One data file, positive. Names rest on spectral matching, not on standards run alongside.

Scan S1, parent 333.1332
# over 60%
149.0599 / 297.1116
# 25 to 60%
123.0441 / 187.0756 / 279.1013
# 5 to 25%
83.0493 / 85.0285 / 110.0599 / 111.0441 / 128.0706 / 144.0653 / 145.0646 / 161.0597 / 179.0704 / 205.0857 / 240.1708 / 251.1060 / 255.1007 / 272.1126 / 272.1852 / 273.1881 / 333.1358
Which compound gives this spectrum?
Ion formula C18H21O6+; adduct and structure open. (p = 1.00). Elutes at 2.7 min.
Fragment ions: m/z 333.1358 precursor; m/z 297.1116 C18H17O4+ (loss of 2 H2O); m/z 279.1013 C18H15O3+ (loss of 3 H2O); m/z 255.1007 C16H15O3+ (loss of C2H6O3); m/z 251.1060 C17H15O2+ (loss of CH6O4); m/z 205.0857 C12H13O3+; m/z 187.0756 C12H11O2+; m/z 179.0704 C10H11O3+; m/z 161.0597 C10H9O2+; m/z 149.0599 C9H9O2+; m/z 145.0646 C10H9O+; m/z 123.0441 C7H7O2+; m/z 111.0441 C6H7O2+; m/z 85.0285 C4H5O2+; m/z 83.0493 C5H7O+

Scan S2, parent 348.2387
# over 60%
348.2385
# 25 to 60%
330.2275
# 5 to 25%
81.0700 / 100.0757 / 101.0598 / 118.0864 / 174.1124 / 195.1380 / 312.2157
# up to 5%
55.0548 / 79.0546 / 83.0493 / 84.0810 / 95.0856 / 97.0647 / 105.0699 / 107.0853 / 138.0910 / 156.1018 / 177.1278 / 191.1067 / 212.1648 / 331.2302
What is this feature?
C17H34NO6+; most likely C17H33NO6 as [M+H]+. No structure assigned. Class: Fatty Acyls. (p = 0.84). Elutes at 2.7 min.
Fragment ions: m/z 348.2385 precursor; m/z 330.2275 C17H32NO5+ (loss of H2O); m/z 212.1648 C12H22NO2+; m/z 191.1067 C12H15O2+; m/z 177.1278 C12H17O+; m/z 174.1124 C8H16NO3+; m/z 156.1018 C8H14NO2+; m/z 138.0910 C8H12NO+; m/z 118.0864 C5H12NO2+; m/z 107.0853 C8H11+; m/z 105.0699 C8H9+; m/z 101.0598 C5H9O2+; m/z 100.0757 C5H10NO+; m/z 97.0647 C6H9O+; m/z 95.0856 C7H11+; m/z 84.0810 C5H10N+; m/z 83.0493 C5H7O+; m/z 81.0700 C6H9+; m/z 79.0546 C6H7+; m/z 55.0548 C4H7+

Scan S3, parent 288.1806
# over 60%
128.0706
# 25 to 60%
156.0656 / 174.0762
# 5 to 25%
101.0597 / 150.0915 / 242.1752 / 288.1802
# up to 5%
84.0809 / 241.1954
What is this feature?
C14H26NO5+; most likely C14H25NO5 as [M+H]+. No structure assigned. Class: Carboxylic acids and derivatives. (p = 0.90). Elutes at 2.8 min.
Fragment ions: m/z 288.1802 precursor; m/z 242.1752 C13H24NO3+ (loss of CH2O2); m/z 174.0762 C7H12NO4+; m/z 156.0656 C7H10NO3+; m/z 150.0915 C9H12NO+; m/z 128.0706 C6H10NO2+; m/z 101.0597 C5H9O2+; m/z 84.0809 C5H10N+

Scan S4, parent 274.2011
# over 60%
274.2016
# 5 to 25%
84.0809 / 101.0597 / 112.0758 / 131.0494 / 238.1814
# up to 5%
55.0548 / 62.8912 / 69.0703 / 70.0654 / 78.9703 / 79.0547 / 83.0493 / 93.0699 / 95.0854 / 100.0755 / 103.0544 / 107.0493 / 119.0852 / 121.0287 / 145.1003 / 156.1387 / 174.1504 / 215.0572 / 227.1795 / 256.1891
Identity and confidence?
C14H28NO4+; most likely C14H27NO4 as [M+H]+. No structure assigned. Class: Fatty Acyls. (p = 0.93). Elutes at 2.8 min.
Fragment ions: m/z 274.2016 precursor; m/z 156.1387 C9H18NO+; m/z 145.1003 C11H13+; m/z 131.0494 C9H7O+; m/z 121.0287 C7H5O2+; m/z 119.0852 C9H11+; m/z 112.0758 C6H10NO+; m/z 107.0493 C7H7O+; m/z 103.0544 C8H7+; m/z 101.0597 C5H9O2+; m/z 100.0755 C5H10NO+; m/z 95.0854 C7H11+; m/z 93.0699 C7H9+; m/z 84.0809 C5H10N+; m/z 83.0493 C5H7O+; m/z 79.0547 C6H7+; m/z 70.0654 C4H8N+; m/z 69.0703 C5H9+; m/z 55.0548 C4H7+
Ranked candidates for C14H27NO4 [M+H]+: O=C(O)CCCCCCCCNCCCCC(=O)O (in silico), p=19%; not listed, p=81%

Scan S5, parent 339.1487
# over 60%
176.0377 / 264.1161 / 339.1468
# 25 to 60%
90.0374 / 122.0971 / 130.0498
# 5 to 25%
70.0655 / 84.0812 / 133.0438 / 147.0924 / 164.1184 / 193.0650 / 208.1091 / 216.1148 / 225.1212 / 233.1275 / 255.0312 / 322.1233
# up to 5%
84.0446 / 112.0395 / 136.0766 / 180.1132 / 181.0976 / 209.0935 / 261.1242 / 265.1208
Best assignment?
Best ion formula, uncertain: C15H23N4O3S+. (p = 0.69). Elutes at 2.8 min.
Fragment ions: m/z 339.1468 precursor; m/z 322.1233 C15H20N3O3S+ (loss of NH3); m/z 264.1161 C13H18N3OS+ (loss of C2H5NO2); m/z 261.1242 C14H17N2O3+ (loss of CH6N2S); m/z 208.1091 C10H14N3O2+; m/z 181.0976 C9H13N2O2+; m/z 180.1132 C9H14N3O+; m/z 176.0377 C6H10NO3S+; m/z 164.1184 C9H14N3+; m/z 147.0924 C9H11N2+; m/z 136.0766 C8H10NO+; m/z 133.0438 C4H9N2OS+; m/z 130.0498 C5H8NO3+; m/z 122.0971 C8H12N+; m/z 112.0395 C5H6NO2+; m/z 90.0374 C3H8NS+; m/z 84.0812 C5H10N+; m/z 84.0446 C4H6NO+; m/z 70.0655 C4H8N+

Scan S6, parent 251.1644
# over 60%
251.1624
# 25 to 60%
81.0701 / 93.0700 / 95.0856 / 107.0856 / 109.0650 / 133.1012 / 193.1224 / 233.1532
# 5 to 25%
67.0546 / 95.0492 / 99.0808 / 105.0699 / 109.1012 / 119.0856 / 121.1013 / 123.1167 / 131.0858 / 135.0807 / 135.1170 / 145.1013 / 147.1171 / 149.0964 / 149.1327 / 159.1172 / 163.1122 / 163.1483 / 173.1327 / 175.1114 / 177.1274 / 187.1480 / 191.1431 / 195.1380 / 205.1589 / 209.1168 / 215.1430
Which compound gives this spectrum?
Tentative: 3a-hydroxy-3,5a,9-trimethyl-2H,3H,3aH,4H,5H,5aH,6H,7H,8H,9bH-naphtho[1,2-b]furan-2-one (C15H22O3, [M+H]+), CC1=C2C3OC(=O)C(C)C3(O)CCC2(C)CCC1, or a close isomer. Compound class: Lipids and lipid-like molecules / Prenol lipids. Elutes at 2.8 min.
Fragment ions: m/z 251.1624 precursor; m/z 233.1532 C15H21O2+ (loss of H2O); m/z 215.1430 C15H19O+ (loss of 2 H2O); m/z 205.1589 C14H21O+ (loss of CH2O2); m/z 187.1480 C14H19+ (loss of CH2O2 + H2O); m/z 177.1274 C12H17O+ (loss of C3H6O2); m/z 163.1483 C12H19+ (loss of C3H4O3); m/z 163.1122 C11H15O+ (loss of C4H8O2); m/z 159.1172 C12H15+ (loss of C3H8O3); m/z 149.1327 C11H17+; m/z 149.0964 C10H13O+; m/z 147.1171 C11H15+; m/z 145.1013 C11H13+; m/z 135.1170 C10H15+; m/z 135.0807 C9H11O+; m/z 133.1012 C10H13+; m/z 131.0858 C10H11+; m/z 121.1013 C9H13+; m/z 119.0856 C9H11+; m/z 109.1012 C8H13+; m/z 109.0650 C7H9O+; m/z 107.0856 C8H11+; m/z 105.0699 C8H9+; m/z 95.0856 C7H11+; m/z 95.0492 C6H7O+; m/z 93.0700 C7H9+; m/z 81.0701 C6H9+

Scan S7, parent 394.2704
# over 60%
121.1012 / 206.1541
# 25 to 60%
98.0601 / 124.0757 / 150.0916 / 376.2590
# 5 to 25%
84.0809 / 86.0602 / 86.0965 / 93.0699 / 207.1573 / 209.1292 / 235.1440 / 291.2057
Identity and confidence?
Best ion formula, uncertain: C21H36N3O4+. (p = 0.80). Elutes at 2.8 min.
Fragment ions: m/z 376.2590 C21H34N3O3+ (loss of H2O); m/z 291.2057 C17H27N2O2+; m/z 235.1440 C13H19N2O2+; m/z 209.1292 C11H17N2O2+; m/z 206.1541 C13H20NO+; m/z 150.0916 C9H12NO+; m/z 124.0757 C7H10NO+; m/z 121.1012 C9H13+; m/z 98.0601 C5H8NO+; m/z 93.0699 C7H9+; m/z 86.0965 C5H12N+; m/z 86.0602 C4H8NO+; m/z 84.0809 C5H10N+

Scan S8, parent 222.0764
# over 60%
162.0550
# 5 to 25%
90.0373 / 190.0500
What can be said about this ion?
C11H12NO4+; most likely C11H11NO4 as [M+H]+. No structure assigned. (p = 0.95). Elutes at 2.8 min.
Fragment ions: m/z 190.0500 C10H8NO3+ (loss of CH4O); m/z 162.0550 C9H8NO2+ (loss of C2H4O2)
Ranked candidates for C11H11NO4 [M+H]+: Methyl 5-hydroxyoxindole-3-acetate, COC(=O)CC1C(=O)Nc2ccc(O)cc21, p=12%; not listed, p=88%

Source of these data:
Organism: Mus musculus
Mass spectrometer: Q Exactive
Material: stool
Sleep: ad libitum
Strain: C57BL/6N
Method: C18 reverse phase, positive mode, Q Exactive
Extract: methanol-water (1:1)
Latitude and longitude as deposited: 42.06 N, 87.67 W
Treatment: BBS (control)
Time: surgery
Data set: ONR Primary - Stool
Repository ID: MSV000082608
